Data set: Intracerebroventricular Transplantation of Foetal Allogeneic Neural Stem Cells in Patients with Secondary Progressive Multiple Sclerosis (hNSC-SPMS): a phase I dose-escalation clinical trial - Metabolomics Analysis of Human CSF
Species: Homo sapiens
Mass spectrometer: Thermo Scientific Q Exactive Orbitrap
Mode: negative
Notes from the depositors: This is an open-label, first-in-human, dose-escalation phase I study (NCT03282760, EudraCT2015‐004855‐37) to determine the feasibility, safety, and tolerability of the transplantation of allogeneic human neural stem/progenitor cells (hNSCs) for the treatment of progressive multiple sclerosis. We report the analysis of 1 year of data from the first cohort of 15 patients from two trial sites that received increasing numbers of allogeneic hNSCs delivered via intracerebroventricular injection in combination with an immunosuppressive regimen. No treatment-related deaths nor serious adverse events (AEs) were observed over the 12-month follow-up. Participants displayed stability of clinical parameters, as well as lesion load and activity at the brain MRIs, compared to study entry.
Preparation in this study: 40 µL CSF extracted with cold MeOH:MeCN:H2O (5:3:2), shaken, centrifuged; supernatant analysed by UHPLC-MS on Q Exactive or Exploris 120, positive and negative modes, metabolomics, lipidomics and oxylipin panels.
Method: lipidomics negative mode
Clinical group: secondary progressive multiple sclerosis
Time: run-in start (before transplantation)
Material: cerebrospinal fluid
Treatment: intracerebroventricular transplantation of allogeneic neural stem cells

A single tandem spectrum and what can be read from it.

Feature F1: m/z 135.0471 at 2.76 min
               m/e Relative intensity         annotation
           74.9893                 14 C2FO2- (C3H8O lost)
           92.9999                100 C2H2FO3- (C3H6 lost)

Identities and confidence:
F1 (135.0471): Formula C5H9FO3 ([M-H]-), rings plus double bonds: 1. No structure assigned.
